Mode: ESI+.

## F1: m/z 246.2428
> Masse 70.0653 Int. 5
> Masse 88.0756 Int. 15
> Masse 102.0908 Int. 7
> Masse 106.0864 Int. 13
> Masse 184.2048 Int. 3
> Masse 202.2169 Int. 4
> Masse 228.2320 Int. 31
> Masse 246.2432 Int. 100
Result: Composition C14H32NO2+; not identified further. Class: Fatty Acyls. Eluted at 302 s.
Fragment ions: m/z 202.2169 C12H28NO+ (C2H4O lost); m/z 228.2320 C14H30NO+ (H2O lost); m/z 246.2432 precursor

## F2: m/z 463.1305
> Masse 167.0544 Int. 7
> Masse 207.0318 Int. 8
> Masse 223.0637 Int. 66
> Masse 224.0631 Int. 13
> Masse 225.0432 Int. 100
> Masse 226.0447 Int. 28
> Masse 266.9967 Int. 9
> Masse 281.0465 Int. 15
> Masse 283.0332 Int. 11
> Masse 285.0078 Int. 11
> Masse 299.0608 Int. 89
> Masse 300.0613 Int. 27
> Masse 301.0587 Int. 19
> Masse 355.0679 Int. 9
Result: Composition C23H22F3N2O3S+; not identified further. Eluted at 495 s.
Fragment ions: m/z 167.0544 C6H12FO2S+; m/z 301.0587 C16H8F3N2O+ (C7H14O2S lost)

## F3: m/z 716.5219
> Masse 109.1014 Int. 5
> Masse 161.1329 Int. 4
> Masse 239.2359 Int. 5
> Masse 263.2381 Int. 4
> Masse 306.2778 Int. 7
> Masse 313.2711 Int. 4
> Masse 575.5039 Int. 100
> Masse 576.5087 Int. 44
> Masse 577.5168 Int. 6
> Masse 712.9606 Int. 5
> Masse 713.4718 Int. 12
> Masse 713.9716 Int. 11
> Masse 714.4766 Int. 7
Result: Fragments are those of a phosphatidylethanolamine. Mass fits PE 34:2, C39H74NO8P, as [M+H]+. Eluted at 588 s.
Fragment ions: m/z 109.1014 C8H13+; m/z 239.2359 C16H31O+; m/z 263.2381 C18H31O+; m/z 306.2778 C20H36NO+; m/z 575.5039 C37H67O4+ (C2H8NO4P lost); m/z 577.5168 C37H69O4+ (C2H6NO4P lost)

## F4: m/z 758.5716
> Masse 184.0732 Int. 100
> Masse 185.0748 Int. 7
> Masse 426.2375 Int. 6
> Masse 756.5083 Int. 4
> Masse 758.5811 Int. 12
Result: [M+H]+ of PC 34:2, C42H80NO8P. Eluted at 606 s.
Fragment ions: m/z 184.0732 C5H15NO4P+

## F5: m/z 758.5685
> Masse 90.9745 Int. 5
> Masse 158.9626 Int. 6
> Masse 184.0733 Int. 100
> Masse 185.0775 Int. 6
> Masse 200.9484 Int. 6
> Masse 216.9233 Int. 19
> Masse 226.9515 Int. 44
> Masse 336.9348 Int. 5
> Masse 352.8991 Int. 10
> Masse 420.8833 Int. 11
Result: [M+H]+ of PC 34:2, C42H80NO8P (rule-based lipid annotation). Eluted at 788 s.
Fragment ions: m/z 184.0733 C5H15NO4P+

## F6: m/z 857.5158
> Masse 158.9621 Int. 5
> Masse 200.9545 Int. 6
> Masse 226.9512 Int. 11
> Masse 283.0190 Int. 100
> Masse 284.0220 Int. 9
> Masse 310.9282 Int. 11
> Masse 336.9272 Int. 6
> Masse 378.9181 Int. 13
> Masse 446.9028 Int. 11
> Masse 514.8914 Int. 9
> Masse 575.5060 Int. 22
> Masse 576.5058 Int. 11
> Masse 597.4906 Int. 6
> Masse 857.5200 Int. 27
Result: [M+Na]+ of PI 34:2, C43H79O13P. Eluted at 789 s.
Fragment ions: m/z 283.0190 C6H13NaO9P+; m/z 575.5060 C37H67O4+; m/z 597.4906 C39H65O4+; m/z 857.5200 precursor

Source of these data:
MS platform: maXis
Method: C18 reverse phase, positive ESI, maXis Impact
Run type: blank
Study: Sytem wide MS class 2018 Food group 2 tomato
Tags: tomato, food, GFOP
